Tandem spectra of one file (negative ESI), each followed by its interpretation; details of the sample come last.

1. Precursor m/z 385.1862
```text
peak 59.014 100.0 = C2H3O2-
peak 113.061 52.7 = C6H9O2-
peak 127.827 30.5
peak 193.771 42.6
```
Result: The ion is C19H29O8-. Confidence 0.95. Eluted at 617 s. Collision energy 30.

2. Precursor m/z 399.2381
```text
peak 59.014 100.0 = C2H3O2-
peak 87.009 36.5 = C3H3O3-
peak 233.092 33.6
peak 311.261 34.6
```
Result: The ion is C21H35O7-. Confidence 0.93. Eluted at 617 s. Collision energy 30.

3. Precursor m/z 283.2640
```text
peak 57.034 0.6 = C3H5O-
peak 59.014 0.5 = C2H3O2-
peak 83.050 1.1 = C5H7O-
peak 99.045 0.8 = C5H7O2-
peak 239.165 0.5
peak 239.201 0.6 = C15H27O2-
peak 283.264 100.0 = C18H35O2- (precursor)
```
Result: Likely formula C18H36O2 ([M-H]-, ion C18H35O2-). Confidence 0.97. Eluted at 619 s. Collision energy 30.

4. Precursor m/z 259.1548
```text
peak 57.034 21.2 = C3H5O-
peak 59.014 64.8 = C2H3O2-
peak 73.029 18.6 = C3H5O2-
peak 87.008 100.0 = C3H3O3-
peak 99.045 31.5 = C5H7O2-
peak 111.082 21.0 = C7H11O-
peak 113.061 15.4 = C6H9O2-
peak 123.114 12.4
peak 143.072 15.9 = C7H11O3-
peak 198.150 11.7
peak 259.155 46.7 = C13H23O5- (precursor)
```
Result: The ion is C13H23O5-. Confidence 1.00. Eluted at 618 s. Collision energy 30.

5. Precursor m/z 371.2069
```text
peak 59.014 100.0 = C2H3O2-
peak 84.962 20.8
peak 87.009 27.0 = C3H3O3-
peak 112.052 24.7
peak 143.071 21.9 = C7H11O3-
peak 235.838 23.1
peak 371.212 35.5 = C19H31O7- (precursor)
```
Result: The ion is C19H31O7-. Confidence 0.96. Eluted at 616 s. Collision energy 30.

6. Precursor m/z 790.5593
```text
peak 241.217 50.1 = C15H29O2-
peak 241.246 3.8
peak 242.222 2.5
peak 267.233 100.0 = C17H31O2-
peak 268.237 7.3
peak 301.216 4.3
peak 466.295 3.7
peak 555.100 3.0
peak 716.528 20.0
peak 717.533 5.1
```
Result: Likely formula C40H78NO8P ([M+CH3COO]-, ion C42H81NO10P-). Confidence 0.95. Eluted at 618 s. Collision energy 30.

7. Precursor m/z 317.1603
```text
peak 57.034 28.9 = C3H5O-
peak 59.014 100.0 = C2H3O2-
peak 77.918 15.9
peak 87.009 40.9 = C3H3O3-
peak 99.045 53.9 = C5H7O2-
peak 113.061 25.7 = C6H9O2-
peak 257.142 17.7
peak 273.772 13.8
peak 317.160 42.8 = C15H25O7- (precursor)
```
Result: The ion is C15H25O7-. Confidence 0.92. Eluted at 617 s. Collision energy 30.

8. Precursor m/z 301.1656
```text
peak 59.014 100.0 = C2H3O2-
peak 87.009 26.5 = C3H3O3-
peak 94.887 15.2
peak 99.044 16.3 = C5H7O2-
peak 234.220 19.0
peak 301.167 84.8 = C15H25O6- (precursor)
```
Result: The ion is C15H25O6-. Confidence 0.92. Eluted at 616 s. Collision energy 30.

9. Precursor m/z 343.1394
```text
peak 59.014 100.0 = C2H3O2-
peak 87.009 39.3 = C3H3O3-
peak 334.944 21.5
```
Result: The ion is C16H23O8-. Confidence 0.96. Eluted at 618 s. Collision energy 30.

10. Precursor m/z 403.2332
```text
peak 55.991 13.4
peak 57.053 15.4
peak 59.014 100.0 = C2H3O2-
peak 97.066 18.0 = C6H9O-
peak 113.061 17.7 = C6H9O2-
```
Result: The ion is C20H35O8-. Confidence 0.92. Eluted at 616 s. Collision energy 30.

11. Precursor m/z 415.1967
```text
peak 56.034 19.8
peak 59.014 100.0 = C2H3O2-
peak 87.009 47.8 = C3H3O3-
peak 113.061 21.8 = C6H9O2-
peak 143.072 34.6 = C7H11O3-
```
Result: The ion is C20H31O9-. Confidence 0.92. Eluted at 618 s. Collision energy 30.

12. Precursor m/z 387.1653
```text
peak 57.034 16.7 = C3H5O-
peak 59.014 100.0 = C2H3O2-
peak 64.964 15.7
peak 113.062 23.0 = C6H9O2-
peak 143.071 23.5 = C7H11O3-
peak 238.779 16.7
peak 244.234 13.9
```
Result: The ion is C18H27O9-. Confidence 0.98. Eluted at 618 s. Collision energy 30.

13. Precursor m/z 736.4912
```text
peak 140.012 9.8 = C2H7NO4P-
peak 196.038 5.9 = C5H11NO5P-
peak 255.233 68.5 = C16H31O2-
peak 257.228 18.9 = C19H29-
peak 269.248 9.6 = C17H33O2-
peak 287.203 7.1
peak 301.217 100.0 = C20H29O2-
peak 370.244 4.3
peak 452.279 9.5 = C21H43NO7P-
peak 617.976 5.1
peak 736.497 8.5 = C41H71NO8P- (precursor)
```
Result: Head-group and chain ions give phosphatidylethanolamine: PE 16:0_20:5, C41H72NO8P, [M-H]-. Eluted at 616 s. Collision energy 30.

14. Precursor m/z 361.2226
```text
peak 57.035 22.3 = C3H5O-
peak 59.014 100.0 = C2H3O2-
peak 73.030 23.7 = C3H5O2-
peak 99.045 20.3 = C5H7O2-
```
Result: The ion is C18H33O7-. Confidence 0.99. Eluted at 618 s. Collision energy 30.

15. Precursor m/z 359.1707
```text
peak 51.934 9.3
peak 59.014 100.0 = C2H3O2-
peak 59.990 10.1
peak 87.009 19.3 = C3H3O3-
peak 113.061 11.4 = C6H9O2-
peak 265.779 10.7
peak 299.153 10.6
```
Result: The ion is C17H27O8-. Confidence 0.98. Eluted at 619 s. Collision energy 30.

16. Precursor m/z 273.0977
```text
peak 59.014 99.6 = C2H3O2-
peak 87.009 61.0 = C3H3O3-
peak 97.066 19.2 = C6H9O-
peak 125.097 19.1 = C8H13O-
peak 136.158 20.6
peak 169.088 23.7
peak 213.078 100.0 = C10H13O5-
peak 230.167 20.8
peak 273.098 66.3 = C12H17O7- (precursor)
```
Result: The ion is C12H17O7-. Confidence 0.99. Eluted at 617 s. Collision energy 30.

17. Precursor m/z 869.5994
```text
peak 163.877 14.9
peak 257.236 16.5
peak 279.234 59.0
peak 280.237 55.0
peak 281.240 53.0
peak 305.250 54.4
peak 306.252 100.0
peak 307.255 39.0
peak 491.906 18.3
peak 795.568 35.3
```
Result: Unassigned. Eluted at 617 s. Collision energy 30.

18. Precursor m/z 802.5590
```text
peak 168.044 9.7 = C4H11NO4P-
peak 225.187 15.5 = C14H25O2-
peak 239.203 21.6
peak 251.202 25.0 = C16H27O2-
peak 253.217 83.2 = C16H29O2-
peak 255.233 11.4 = C16H31O2-
peak 265.218 31.7
peak 267.232 100.0 = C17H31O2-
peak 269.251 10.1
peak 279.233 13.1 = C18H31O2-
peak 281.248 52.0 = C18H33O2-
peak 295.266 22.6
peak 403.263 7.5 = C21H40O5P-
peak 478.293 6.8 = C23H45NO7P-
peak 567.313 8.4
peak 589.194 7.2
peak 728.522 53.4 = C40H75NO8P-
peak 729.518 8.2
```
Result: PC 16:1_17:1, C41H78NO8P, [M+CH3COO]-; phosphatidylcholine by its class-specific fragments. Eluted at 616 s. Collision energy 30.

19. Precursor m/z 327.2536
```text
peak 59.014 62.0 = C2H3O2-
peak 97.066 20.6 = C6H9O-
peak 100.004 19.7
peak 122.953 17.7
peak 253.921 22.2
peak 327.255 100.0 = C19H35O4- (precursor)
```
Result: The ion is C19H35O4-. Confidence 0.99. Eluted at 616 s. Collision energy 30.

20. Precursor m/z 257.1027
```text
peak 59.014 38.5 = C2H3O2-
peak 87.009 35.9 = C3H3O3-
peak 87.088 28.6
peak 153.092 64.6 = C9H13O2-
peak 213.113 52.8 = C11H17O4-
peak 257.105 100.0 = C12H17O6- (precursor)
```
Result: The ion is C12H17O6-. Confidence 0.99. Eluted at 616 s. Collision energy 30.
Structure candidates for C12H18O6 [M-H]-, most likely first: Hexylitaconic acid E, C=C(C(=O)O)C(CCCCCOC(C)=O)C(=O)O (9%); 2,6-diacetyl-3-methylheptanedioic acid, CC(=O)C(CCC(C)C(C(C)=O)C(=O)O)C(=O)O (6%); other (85%)

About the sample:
Sample origin: Caenorhabditis elegans
Instrument: Thermo Orbitrap ID-X Tribrid
Study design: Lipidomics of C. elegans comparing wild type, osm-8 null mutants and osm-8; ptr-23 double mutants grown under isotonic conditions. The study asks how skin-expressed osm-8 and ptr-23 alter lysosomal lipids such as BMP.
Time: day 1 adult
Medium: NGM plates with OP50, 51 mM NaCl
Material: whole worms (day 1 adults)
Genotype: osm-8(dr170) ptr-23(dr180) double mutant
Method: negative mode lipidomics, C18
Title: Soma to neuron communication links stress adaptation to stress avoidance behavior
